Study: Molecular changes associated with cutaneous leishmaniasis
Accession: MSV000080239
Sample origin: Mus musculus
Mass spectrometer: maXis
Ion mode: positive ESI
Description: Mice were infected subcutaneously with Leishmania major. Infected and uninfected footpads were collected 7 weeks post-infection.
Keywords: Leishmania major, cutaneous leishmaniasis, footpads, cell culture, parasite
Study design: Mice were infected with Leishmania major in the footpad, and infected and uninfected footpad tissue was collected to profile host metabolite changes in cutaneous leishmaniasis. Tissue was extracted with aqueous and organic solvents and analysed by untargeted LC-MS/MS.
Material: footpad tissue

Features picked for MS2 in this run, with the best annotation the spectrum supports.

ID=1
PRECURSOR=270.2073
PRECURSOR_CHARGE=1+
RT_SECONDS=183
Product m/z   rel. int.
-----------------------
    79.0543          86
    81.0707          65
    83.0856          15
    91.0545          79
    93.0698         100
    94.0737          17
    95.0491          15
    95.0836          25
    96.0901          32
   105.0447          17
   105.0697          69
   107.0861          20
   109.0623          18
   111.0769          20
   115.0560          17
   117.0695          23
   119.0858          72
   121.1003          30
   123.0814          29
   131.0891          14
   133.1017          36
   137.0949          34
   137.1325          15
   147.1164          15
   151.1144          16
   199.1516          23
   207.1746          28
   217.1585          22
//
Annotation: Composition C15H28NO3+; not identified further.
Fragment ions: 79.0543: C6H7+ | 81.0707: C6H9+ | 83.0856: C6H11+ | 91.0545: C7H7+ | 93.0698: C7H9+ | 95.0491: C6H7O+ | 105.0697: C8H9+ | 107.0861: C8H11+ | 115.0560: C9H7+ | 117.0695: C9H9+ | 119.0858: C9H11+ | 121.1003: C9H13+ | 123.0814: C8H11O+ | 133.1017: C10H13+ | 137.0949: C9H13O+ | 137.1325: C10H17+ | 147.1164: C11H15+ | 207.1746: C14H23O+ | 217.1585: C15H21O+

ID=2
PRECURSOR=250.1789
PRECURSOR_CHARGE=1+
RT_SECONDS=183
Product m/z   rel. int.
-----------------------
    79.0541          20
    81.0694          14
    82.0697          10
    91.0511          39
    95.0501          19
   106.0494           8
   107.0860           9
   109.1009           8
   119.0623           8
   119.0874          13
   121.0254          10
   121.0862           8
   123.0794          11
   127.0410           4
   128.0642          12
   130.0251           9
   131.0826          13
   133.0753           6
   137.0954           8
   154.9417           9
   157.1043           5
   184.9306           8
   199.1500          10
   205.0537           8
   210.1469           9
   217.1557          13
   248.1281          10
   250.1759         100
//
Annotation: Composition C13H25NNaO2+; not identified further. This ion alone may not settle the call.
Fragment ions: 79.0541: C6H7+ | 95.0501: C6H7O+ | 107.0860: C8H11+ | 119.0874: C9H11+ | 121.0254: C5H6NaO2+ | 250.1759: precursor

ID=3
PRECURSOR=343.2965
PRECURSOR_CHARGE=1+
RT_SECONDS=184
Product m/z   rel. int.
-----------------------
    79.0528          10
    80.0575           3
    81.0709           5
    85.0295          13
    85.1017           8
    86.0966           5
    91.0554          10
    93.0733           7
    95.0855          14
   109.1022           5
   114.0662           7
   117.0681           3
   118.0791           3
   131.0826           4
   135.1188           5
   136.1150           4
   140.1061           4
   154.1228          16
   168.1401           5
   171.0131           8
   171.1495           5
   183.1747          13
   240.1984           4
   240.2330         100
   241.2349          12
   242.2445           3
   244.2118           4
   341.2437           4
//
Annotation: Composition C19H39N2O3+; not identified further.
Fragment ions: 79.0528: C6H7+ | 81.0709: C6H9+ | 85.0295: C4H5O2+ | 85.1017: C6H13+ | 86.0966: C5H12N+ | 91.0554: C7H7+ | 95.0855: C7H11+ | 109.1022: C8H13+ | 135.1188: C10H15+ | 140.1061: C8H14NO+ | 154.1228: C9H16NO+ | 168.1401: C10H18NO+ | 171.1495: C9H19N2O+ | 183.1747: C12H23O+ | 240.2330: C15H30NO+

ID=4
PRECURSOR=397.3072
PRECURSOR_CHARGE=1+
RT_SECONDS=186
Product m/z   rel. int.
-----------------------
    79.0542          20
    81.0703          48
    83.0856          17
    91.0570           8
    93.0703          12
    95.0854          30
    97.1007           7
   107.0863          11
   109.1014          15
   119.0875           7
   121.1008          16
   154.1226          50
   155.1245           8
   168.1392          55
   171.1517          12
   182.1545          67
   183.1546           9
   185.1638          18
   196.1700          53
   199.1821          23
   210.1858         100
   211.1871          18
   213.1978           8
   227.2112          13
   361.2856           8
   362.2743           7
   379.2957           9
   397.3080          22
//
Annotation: Composition C22H41N2O4+; not identified further.
Fragment ions: 79.0542: C6H7+ | 81.0703: C6H9+ | 83.0856: C6H11+ | 93.0703: C7H9+ | 95.0854: C7H11+ | 97.1007: C7H13+ | 107.0863: C8H11+ | 109.1014: C8H13+ | 119.0875: C9H11+ | 121.1008: C9H13+ | 154.1226: C9H16NO+ | 168.1392: C10H18NO+ | 182.1545: C11H20NO+ | 185.1638: C10H21N2O+ | 196.1700: C12H22NO+ | 199.1821: C11H23N2O+ | 210.1858: C13H24NO+ | 213.1978: C12H25N2O+ | 227.2112: C13H27N2O+ | 361.2856: C22H37N2O2+ | 379.2957: C22H39N2O3+ | 397.3080: precursor

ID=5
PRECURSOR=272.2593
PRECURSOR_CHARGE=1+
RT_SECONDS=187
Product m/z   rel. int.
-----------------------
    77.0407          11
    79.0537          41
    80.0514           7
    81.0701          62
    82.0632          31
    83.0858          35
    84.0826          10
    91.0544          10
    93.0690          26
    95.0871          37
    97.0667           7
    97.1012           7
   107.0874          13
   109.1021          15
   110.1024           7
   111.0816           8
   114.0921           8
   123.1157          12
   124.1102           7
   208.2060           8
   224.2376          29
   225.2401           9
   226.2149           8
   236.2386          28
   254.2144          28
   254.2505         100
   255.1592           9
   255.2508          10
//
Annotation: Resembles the [M+H]+ spectrum of SPB 17:1;O2 (m/z 286.2741); the precursor differs by -CH2. That gives C16H33NO2 ([M+H]+). The link is tentative.
Fragment ions: 79.0537: C6H7+ | 80.0514: C5H6N+ | 81.0701: C6H9+ | 83.0858: C6H11+ | 84.0826: C5H10N+ | 91.0544: C7H7+ | 93.0690: C7H9+ | 95.0871: C7H11+ | 97.0667: C6H9O+ | 97.1012: C7H13+ | 107.0874: C8H11+ | 109.1021: C8H13+ | 111.0816: C7H11O+ | 123.1157: C9H15+ | 224.2376: C15H30N+ | 226.2149: C14H28NO+ | 236.2386: C16H30N+ | 254.2505: C16H32NO+

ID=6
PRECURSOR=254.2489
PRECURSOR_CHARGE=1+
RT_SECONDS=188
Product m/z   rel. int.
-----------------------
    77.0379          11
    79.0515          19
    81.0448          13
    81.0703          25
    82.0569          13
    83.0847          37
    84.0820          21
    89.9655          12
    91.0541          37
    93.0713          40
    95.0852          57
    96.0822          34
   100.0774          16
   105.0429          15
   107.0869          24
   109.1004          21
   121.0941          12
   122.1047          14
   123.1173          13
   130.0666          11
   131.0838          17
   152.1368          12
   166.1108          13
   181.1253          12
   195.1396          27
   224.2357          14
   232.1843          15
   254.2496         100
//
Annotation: Tentative composition C16H32NO+.
Fragment ions: 77.0379: C6H5+ | 81.0703: C6H9+ | 83.0847: C6H11+ | 84.0820: C5H10N+ | 91.0541: C7H7+ | 93.0713: C7H9+ | 95.0852: C7H11+ | 96.0822: C6H10N+ | 100.0774: C5H10NO+ | 107.0869: C8H11+ | 109.1004: C8H13+ | 123.1173: C9H15+ | 224.2357: C15H30N+ | 254.2496: precursor

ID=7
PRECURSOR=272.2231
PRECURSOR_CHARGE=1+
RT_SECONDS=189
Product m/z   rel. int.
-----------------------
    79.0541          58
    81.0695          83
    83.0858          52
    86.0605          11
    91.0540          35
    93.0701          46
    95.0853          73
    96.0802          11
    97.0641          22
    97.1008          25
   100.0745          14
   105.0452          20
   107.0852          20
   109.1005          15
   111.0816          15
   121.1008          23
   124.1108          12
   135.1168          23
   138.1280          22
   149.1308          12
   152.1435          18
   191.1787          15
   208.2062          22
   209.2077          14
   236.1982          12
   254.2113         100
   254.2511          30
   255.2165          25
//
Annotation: Ion C15H30NO3+, likely [M+H]+ of C15H29NO3; structure open. Class: Fatty Acyls.
Fragment ions: 79.0541: C6H7+ | 81.0695: C6H9+ | 83.0858: C6H11+ | 86.0605: C4H8NO+ | 91.0540: C7H7+ | 93.0701: C7H9+ | 95.0853: C7H11+ | 96.0802: C6H10N+ | 97.0641: C6H9O+ | 97.1008: C7H13+ | 100.0745: C5H10NO+ | 107.0852: C8H11+ | 109.1005: C8H13+ | 111.0816: C7H11O+ | 121.1008: C9H13+ | 124.1108: C8H14N+ | 135.1168: C10H15+ | 138.1280: C9H16N+ | 152.1435: C10H18N+ | 191.1787: C14H23+ | 208.2062: C14H26N+ | 254.2113: C15H28NO2+
Chance of each structure for C15H29NO3 [M+H]+: 15-amino-15-oxopentadecanoic acid, NC(=O)CCCCCCCCCCCCCC(=O)O (in silico): 13% | not listed: 87%

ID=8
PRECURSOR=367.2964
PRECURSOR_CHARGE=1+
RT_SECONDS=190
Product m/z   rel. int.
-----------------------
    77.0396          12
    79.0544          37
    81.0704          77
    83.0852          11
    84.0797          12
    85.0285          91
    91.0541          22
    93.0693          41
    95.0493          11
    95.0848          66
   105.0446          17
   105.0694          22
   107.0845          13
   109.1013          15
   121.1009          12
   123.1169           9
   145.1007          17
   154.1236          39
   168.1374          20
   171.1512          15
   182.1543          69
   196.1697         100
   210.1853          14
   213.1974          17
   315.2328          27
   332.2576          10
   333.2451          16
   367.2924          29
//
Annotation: Level 4: C21H38N2O3 | [M+H]+.
Fragment ions: 77.0396: C6H5+ | 79.0544: C6H7+ | 81.0704: C6H9+ | 83.0852: C6H11+ | 84.0797: C5H10N+ | 85.0285: C4H5O2+ | 91.0541: C7H7+ | 93.0693: C7H9+ | 95.0493: C6H7O+ | 95.0848: C7H11+ | 105.0446: C6H5N2+ | 105.0694: C8H9+ | 107.0845: C8H11+ | 109.1013: C8H13+ | 121.1009: C9H13+ | 123.1169: C9H15+ | 145.1007: C11H13+ | 154.1236: C9H16NO+ | 168.1374: C10H18NO+ | 171.1512: C9H19N2O+ | 182.1543: C11H20NO+ | 196.1697: C12H22NO+ | 210.1853: C13H24NO+ | 213.1974: C12H25N2O+ | 332.2576: C21H34NO2+ | 367.2924: precursor

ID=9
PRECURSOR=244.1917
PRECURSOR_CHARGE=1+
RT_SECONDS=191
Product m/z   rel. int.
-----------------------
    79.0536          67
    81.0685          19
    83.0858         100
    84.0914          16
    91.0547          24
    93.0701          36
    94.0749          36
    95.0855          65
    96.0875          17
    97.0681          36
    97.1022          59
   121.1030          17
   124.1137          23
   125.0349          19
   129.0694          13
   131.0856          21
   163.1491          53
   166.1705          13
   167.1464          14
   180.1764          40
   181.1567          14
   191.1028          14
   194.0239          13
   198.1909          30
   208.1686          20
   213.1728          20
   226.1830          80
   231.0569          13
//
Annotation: Ion C13H26NO3+, likely [M+H]+ of C13H25NO3; structure open.
Fragment ions: 79.0536: C6H7+ | 81.0685: C6H9+ | 83.0858: C6H11+ | 91.0547: C7H7+ | 93.0701: C7H9+ | 95.0855: C7H11+ | 97.1022: C7H13+ | 121.1030: C9H13+ | 124.1137: C8H14N+ | 129.0694: C10H9+ | 131.0856: C10H11+ | 163.1491: C12H19+ | 180.1764: C12H22N+ | 208.1686: C13H22NO+ | 226.1830: C13H24NO2+
Chance of each structure for C13H25NO3 [M+H]+: 13-amino-13-oxotridecanoic acid, NC(=O)CCCCCCCCCCCC(=O)O (in silico): 21% | not listed: 79%

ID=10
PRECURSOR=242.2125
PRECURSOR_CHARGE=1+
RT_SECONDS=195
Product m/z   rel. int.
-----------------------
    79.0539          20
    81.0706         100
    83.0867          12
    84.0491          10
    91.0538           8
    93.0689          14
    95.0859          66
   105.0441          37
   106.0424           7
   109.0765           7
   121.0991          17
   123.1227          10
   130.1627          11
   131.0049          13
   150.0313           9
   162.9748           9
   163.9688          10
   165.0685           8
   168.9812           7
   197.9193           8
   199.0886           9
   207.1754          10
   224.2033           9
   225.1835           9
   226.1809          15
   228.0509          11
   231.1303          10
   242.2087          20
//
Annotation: Composition C14H28NO2+; not identified further.
Fragment ions: 79.0539: C6H7+ | 81.0706: C6H9+ | 83.0867: C6H11+ | 91.0538: C7H7+ | 93.0689: C7H9+ | 95.0859: C7H11+ | 207.1754: C14H23O+ | 224.2033: C14H26NO+ | 225.1835: C14H25O2+ | 226.1809: C13H24NO2+

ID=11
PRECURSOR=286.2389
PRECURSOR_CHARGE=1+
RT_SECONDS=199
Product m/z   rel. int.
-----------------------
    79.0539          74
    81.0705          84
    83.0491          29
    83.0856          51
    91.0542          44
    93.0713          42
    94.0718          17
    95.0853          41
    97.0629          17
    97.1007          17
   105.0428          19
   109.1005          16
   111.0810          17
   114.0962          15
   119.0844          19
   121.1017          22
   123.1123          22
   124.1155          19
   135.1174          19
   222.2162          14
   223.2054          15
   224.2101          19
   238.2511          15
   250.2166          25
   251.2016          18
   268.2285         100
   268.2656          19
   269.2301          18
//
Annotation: Ion C16H32NO3+, likely [M+H]+ of C16H31NO3; structure open.
Fragment ions: 79.0539: C6H7+ | 81.0705: C6H9+ | 83.0491: C5H7O+ | 83.0856: C6H11+ | 91.0542: C7H7+ | 93.0713: C7H9+ | 95.0853: C7H11+ | 97.1007: C7H13+ | 109.1005: C8H13+ | 111.0810: C7H11O+ | 119.0844: C9H11+ | 121.1017: C9H13+ | 135.1174: C10H15+ | 223.2054: C15H27O+ | 250.2166: C16H28NO+ | 251.2016: C16H27O2+ | 268.2285: C16H30NO2+

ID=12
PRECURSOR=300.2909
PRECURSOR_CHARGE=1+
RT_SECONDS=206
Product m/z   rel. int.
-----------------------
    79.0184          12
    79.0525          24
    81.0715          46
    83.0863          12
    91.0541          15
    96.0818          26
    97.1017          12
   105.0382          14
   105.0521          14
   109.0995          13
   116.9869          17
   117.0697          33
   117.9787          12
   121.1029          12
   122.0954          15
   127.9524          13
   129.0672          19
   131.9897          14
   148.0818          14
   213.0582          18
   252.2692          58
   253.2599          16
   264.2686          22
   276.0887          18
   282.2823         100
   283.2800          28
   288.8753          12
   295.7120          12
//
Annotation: Composition C18H38NO2+; not identified further.
Fragment ions: 79.0525: C6H7+ | 81.0715: C6H9+ | 83.0863: C6H11+ | 91.0541: C7H7+ | 96.0818: C6H10N+ | 97.1017: C7H13+ | 109.0995: C8H13+ | 121.1029: C9H13+ | 122.0954: C8H12N+ | 252.2692: C17H34N+ | 264.2686: C18H34N+ | 282.2823: C18H36NO+

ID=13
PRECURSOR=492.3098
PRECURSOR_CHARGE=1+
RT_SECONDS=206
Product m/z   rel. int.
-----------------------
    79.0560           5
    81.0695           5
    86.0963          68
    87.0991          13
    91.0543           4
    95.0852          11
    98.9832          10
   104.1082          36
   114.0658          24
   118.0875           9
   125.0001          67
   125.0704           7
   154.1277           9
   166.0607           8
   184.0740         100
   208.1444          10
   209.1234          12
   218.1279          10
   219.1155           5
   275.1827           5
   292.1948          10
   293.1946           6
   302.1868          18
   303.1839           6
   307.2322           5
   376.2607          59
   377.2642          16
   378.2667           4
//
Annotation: lysophosphatidylcholine; LPC 16:2; C24H46NO7P; [M+H]+.
Fragment ions: 79.0560: C6H7+ | 81.0695: C6H9+ | 86.0963: C5H12N+ | 91.0543: C7H7+ | 95.0852: C7H11+ | 98.9832: H4O4P+ | 104.1082: C5H14NO+ | 118.0875: C5H12NO2+ | 125.0001: C2H6O4P+ | 302.1868: C15H29NO3P+ | 376.2607: C19H39NO4P+

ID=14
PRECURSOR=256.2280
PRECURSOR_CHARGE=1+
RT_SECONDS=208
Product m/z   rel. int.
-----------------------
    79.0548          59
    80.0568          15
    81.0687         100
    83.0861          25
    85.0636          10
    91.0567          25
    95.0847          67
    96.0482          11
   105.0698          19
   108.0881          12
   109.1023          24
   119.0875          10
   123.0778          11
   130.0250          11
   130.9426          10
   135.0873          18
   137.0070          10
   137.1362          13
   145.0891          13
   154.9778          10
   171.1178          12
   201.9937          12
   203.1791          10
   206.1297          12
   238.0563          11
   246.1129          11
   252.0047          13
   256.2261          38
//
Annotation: Composition C15H30NO2+; not identified further.
Fragment ions: 79.0548: C6H7+ | 81.0687: C6H9+ | 83.0861: C6H11+ | 85.0636: C5H9O+ | 95.0847: C7H11+ | 105.0698: C8H9+ | 109.1023: C8H13+ | 119.0875: C9H11+ | 203.1791: C15H23+ | 256.2261: precursor

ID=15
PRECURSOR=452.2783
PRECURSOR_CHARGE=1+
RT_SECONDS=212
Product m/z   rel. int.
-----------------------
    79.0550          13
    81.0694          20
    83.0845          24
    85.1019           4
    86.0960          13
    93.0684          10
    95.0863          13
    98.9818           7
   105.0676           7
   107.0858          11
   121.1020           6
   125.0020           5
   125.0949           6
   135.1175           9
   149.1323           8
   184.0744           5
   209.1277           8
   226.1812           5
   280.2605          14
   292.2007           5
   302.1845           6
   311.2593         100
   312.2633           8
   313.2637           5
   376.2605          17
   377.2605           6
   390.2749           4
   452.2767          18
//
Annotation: Composition C21H43NO7P+; not identified further.
Fragment ions: 79.0550: C6H7+ | 81.0694: C6H9+ | 83.0845: C6H11+ | 85.1019: C6H13+ | 86.0960: C5H12N+ | 93.0684: C7H9+ | 95.0863: C7H11+ | 107.0858: C8H11+ | 121.1020: C9H13+ | 125.0949: C8H13O+ | 135.1175: C10H15+ | 149.1323: C11H17+ | 226.1812: C13H24NO2+ | 292.2007: C14H31NO3P+ | 311.2593: C19H35O3+ | 376.2605: C19H39NO4P+ | 390.2749: C20H41NO4P+ | 452.2767: precursor

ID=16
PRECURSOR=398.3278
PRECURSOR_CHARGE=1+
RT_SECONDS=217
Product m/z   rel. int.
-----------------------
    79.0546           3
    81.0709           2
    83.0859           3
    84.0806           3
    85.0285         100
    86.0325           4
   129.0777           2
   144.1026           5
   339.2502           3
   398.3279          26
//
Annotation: Level 3: CAR 16:1 | C23H43NO4 | [M+H]+.
Fragment ions: 85.0285: C4H5O2+ | 144.1026: C7H14NO2+ | 398.3279: precursor

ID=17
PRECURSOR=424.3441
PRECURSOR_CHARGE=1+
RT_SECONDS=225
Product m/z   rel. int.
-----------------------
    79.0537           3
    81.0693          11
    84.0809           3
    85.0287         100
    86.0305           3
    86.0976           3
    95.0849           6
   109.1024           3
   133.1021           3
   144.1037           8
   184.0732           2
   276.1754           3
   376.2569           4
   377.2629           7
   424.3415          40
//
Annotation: Composition C25H46NO4+; not identified further. Class: Fatty Acyls.
Fragment ions: 81.0693: C6H9+ | 85.0287: C4H5O2+ | 95.0849: C7H11+ | 144.1037: C7H14NO2+ | 424.3415: precursor

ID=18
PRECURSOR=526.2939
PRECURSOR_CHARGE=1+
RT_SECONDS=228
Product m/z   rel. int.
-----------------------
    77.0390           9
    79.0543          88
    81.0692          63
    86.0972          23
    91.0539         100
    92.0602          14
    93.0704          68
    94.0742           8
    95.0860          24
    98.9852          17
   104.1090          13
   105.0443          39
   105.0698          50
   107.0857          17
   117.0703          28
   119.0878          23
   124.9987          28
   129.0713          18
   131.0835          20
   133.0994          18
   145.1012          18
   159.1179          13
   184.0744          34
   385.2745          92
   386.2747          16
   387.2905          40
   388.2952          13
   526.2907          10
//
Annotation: Composition C27H45NO7P+; not identified further. Class: Glycerophospholipids.
Fragment ions: 77.0390: C6H5+ | 79.0543: C6H7+ | 81.0692: C6H9+ | 86.0972: C5H12N+ | 91.0539: C7H7+ | 93.0704: C7H9+ | 95.0860: C7H11+ | 98.9852: H4O4P+ | 104.1090: C5H14NO+ | 105.0698: C8H9+ | 107.0857: C8H11+ | 117.0703: C9H9+ | 124.9987: C2H6O4P+ | 129.0713: C10H9+ | 145.1012: C11H13+ | 159.1179: C12H15+ | 385.2745: C25H37O3+ | 387.2905: C25H39O3+ | 526.2907: precursor

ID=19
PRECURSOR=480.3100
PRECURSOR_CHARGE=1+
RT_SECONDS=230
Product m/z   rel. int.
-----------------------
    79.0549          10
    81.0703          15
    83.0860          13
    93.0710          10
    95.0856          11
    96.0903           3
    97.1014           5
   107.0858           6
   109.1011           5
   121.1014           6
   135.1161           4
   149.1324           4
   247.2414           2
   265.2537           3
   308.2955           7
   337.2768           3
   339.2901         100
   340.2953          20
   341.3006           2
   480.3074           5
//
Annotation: Lipid: LPE 18:1 (C23H46NO7P, [M+H]+).
Fragment ions: 79.0549: C6H7+ | 81.0703: C6H9+ | 83.0860: C6H11+ | 93.0710: C7H9+ | 95.0856: C7H11+ | 97.1014: C7H13+ | 107.0858: C8H11+ | 109.1011: C8H13+ | 121.1014: C9H13+ | 308.2955: C20H38NO+ | 339.2901: C21H39O3+ | 480.3074: precursor

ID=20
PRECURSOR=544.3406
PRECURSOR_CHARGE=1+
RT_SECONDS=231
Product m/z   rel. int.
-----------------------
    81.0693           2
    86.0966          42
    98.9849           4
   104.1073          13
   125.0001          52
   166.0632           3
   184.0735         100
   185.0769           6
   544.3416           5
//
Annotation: lysophosphatidylcholine; LPC 20:4; C28H50NO7P; [M+H]+.
Fragment ions: 86.0966: C5H12N+ | 98.9849: H4O4P+ | 104.1073: C5H14NO+ | 125.0001: C2H6O4P+ | 184.0735: C5H15NO4P+ | 544.3416: precursor

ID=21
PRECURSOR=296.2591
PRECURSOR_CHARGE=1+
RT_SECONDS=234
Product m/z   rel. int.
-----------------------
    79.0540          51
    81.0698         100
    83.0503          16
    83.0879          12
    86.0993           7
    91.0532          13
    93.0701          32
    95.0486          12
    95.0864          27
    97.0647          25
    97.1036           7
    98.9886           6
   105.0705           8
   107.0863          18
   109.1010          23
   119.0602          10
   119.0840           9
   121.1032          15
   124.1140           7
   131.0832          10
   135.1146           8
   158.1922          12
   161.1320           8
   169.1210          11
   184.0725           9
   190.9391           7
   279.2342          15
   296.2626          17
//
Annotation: Composition C18H34NO2+; not identified further.
Fragment ions: 79.0540: C6H7+ | 81.0698: C6H9+ | 83.0503: C5H7O+ | 91.0532: C7H7+ | 93.0701: C7H9+ | 95.0486: C6H7O+ | 95.0864: C7H11+ | 97.0647: C6H9O+ | 105.0705: C8H9+ | 107.0863: C8H11+ | 109.1010: C8H13+ | 119.0840: C9H11+ | 121.1032: C9H13+ | 124.1140: C8H14N+ | 158.1922: C10H24N+ | 161.1320: C12H17+ | 169.1210: C10H17O2+ | 279.2342: C18H31O2+

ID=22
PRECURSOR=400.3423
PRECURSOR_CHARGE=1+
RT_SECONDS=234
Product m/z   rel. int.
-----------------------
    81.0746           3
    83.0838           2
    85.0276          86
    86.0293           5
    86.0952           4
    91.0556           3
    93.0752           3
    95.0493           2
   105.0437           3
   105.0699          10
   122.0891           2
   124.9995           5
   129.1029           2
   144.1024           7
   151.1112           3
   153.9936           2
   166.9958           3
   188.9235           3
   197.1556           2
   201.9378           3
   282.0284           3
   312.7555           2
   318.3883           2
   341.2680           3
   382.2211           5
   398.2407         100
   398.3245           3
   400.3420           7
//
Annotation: Fragments are those of a acylcarnitine. Mass fits CAR 16:0, C23H45NO4, as [M+H]+.
Fragment ions: 85.0276: C4H5O2+ | 105.0699: C8H9+ | 144.1024: C7H14NO2+ | 400.3420: precursor
